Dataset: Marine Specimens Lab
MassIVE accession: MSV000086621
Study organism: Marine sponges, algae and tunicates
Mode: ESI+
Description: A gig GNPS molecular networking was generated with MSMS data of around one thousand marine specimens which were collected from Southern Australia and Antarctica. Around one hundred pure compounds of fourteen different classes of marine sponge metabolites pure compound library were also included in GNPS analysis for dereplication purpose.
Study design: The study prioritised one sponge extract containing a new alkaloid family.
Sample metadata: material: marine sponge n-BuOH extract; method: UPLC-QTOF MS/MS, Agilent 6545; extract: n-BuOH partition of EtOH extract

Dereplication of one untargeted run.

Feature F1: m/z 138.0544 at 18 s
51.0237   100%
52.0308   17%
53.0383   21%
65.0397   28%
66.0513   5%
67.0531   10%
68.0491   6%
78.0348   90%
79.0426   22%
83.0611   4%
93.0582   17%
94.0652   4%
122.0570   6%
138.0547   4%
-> Ion formula C7H8NO2+; adduct and structure open. Confidence 1.00.
Annotated peaks: 51.0237 C4H3+ loss of C3H5NO2; 53.0383 C4H5+ loss of C3H3NO2; 65.0397 C5H5+ loss of C2H3NO2; 67.0531 C5H7+ loss of C2HNO2; 68.0491 C4H6N+ loss of C3H2O2; 78.0348 C5H4N+ loss of C2H4O2; 94.0652 C6H8N+ loss of CO2; 138.0547 precursor

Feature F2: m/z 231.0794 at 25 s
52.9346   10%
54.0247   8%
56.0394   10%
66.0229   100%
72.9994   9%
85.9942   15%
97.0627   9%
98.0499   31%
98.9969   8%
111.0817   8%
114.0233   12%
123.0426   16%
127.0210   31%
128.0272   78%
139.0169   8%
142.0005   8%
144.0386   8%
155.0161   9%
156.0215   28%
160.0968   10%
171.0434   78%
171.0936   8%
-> Unassigned.

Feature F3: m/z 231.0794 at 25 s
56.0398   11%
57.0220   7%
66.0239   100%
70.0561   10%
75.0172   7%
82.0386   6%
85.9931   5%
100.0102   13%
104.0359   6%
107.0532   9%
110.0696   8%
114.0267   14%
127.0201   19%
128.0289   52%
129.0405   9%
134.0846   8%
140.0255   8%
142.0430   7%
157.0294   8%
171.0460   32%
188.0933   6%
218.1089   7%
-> Not annotated.

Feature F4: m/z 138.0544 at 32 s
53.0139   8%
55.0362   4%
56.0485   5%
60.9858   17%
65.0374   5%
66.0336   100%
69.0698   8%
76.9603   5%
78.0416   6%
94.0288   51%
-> Ion formula C7H8NO2+; adduct and structure open. Confidence 1.00.
Annotated peaks: 56.0485 C3H6N+ loss of C4H2O2; 65.0374 C5H5+ loss of C2H3NO2; 66.0336 C4H4N+ loss of C3H4O2; 94.0288 C5H4NO+ loss of C2H4O

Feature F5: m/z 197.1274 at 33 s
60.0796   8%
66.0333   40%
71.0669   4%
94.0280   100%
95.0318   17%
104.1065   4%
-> Ion formula C10H17N2O2+; adduct and structure open. Confidence 0.98.
Annotated peaks: 60.0796 C3H10N+ loss of C7H7NO2; 66.0333 C4H4N+ loss of C6H13NO2; 94.0280 C5H4NO+ loss of C5H13NO; 104.1065 C5H14NO+ loss of C5H3NO
Ranked candidates for C10H17N2O2 [M]+: trimethyl-[2-(1H-pyrrole-2-carbonyloxy)ethyl]azanium, C[N+](C)(C)CCOC(=O)c1ccc[nH]1: 0.35; none of these: 0.65

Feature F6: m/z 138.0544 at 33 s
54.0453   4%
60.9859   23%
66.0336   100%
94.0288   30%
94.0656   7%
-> Ion formula C7H8NO2+; adduct and structure open. Confidence 1.00.
Annotated peaks: 66.0336 C4H4N+ loss of C3H4O2; 94.0288 C5H4NO+ loss of C2H4O; 94.0656 C6H8N+ loss of CO2

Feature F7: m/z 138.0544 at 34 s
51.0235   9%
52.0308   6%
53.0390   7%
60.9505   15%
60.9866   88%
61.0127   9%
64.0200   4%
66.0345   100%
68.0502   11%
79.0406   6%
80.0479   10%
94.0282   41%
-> Ion formula C7H8NO2+; adduct and structure open. Confidence 1.00.
Annotated peaks: 51.0235 C4H3+ loss of C3H5NO2; 53.0390 C4H5+ loss of C3H3NO2; 66.0345 C4H4N+ loss of C3H4O2; 68.0502 C4H6N+ loss of C3H2O2; 80.0479 C5H6N+ loss of C2H2O2; 94.0282 C5H4NO+ loss of C2H4O

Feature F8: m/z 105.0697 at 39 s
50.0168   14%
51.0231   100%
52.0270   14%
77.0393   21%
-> Ion formula C8H9+; adduct and structure open. Confidence 1.00.
Annotated peaks: 51.0231 C4H3+ loss of C4H6; 77.0393 C6H5+ loss of C2H4

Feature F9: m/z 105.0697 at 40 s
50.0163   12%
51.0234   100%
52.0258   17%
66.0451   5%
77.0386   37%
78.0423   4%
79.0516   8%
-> Ion formula C8H9+; adduct and structure open. Confidence 1.00.
Annotated peaks: 51.0234 C4H3+ loss of C4H6; 77.0386 C6H5+ loss of C2H4

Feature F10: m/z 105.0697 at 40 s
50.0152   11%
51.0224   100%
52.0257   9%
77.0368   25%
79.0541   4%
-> Ion formula C8H9+; adduct and structure open. Confidence 1.00.
Annotated peaks: 51.0224 C4H3+ loss of C4H6; 79.0541 C6H7+ loss of C2H2

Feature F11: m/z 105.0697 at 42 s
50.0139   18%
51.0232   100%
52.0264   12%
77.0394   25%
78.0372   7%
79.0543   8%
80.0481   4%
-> Ion formula C8H9+; adduct and structure open. Confidence 1.00.
Annotated peaks: 51.0232 C4H3+ loss of C4H6; 77.0394 C6H5+ loss of C2H4; 79.0543 C6H7+ loss of C2H2

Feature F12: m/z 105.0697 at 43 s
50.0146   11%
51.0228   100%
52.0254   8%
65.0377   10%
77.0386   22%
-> Ion formula C8H9+; adduct and structure open. Confidence 1.00.
Annotated peaks: 51.0228 C4H3+ loss of C4H6; 65.0377 C5H5+ loss of C3H4; 77.0386 C6H5+ loss of C2H4
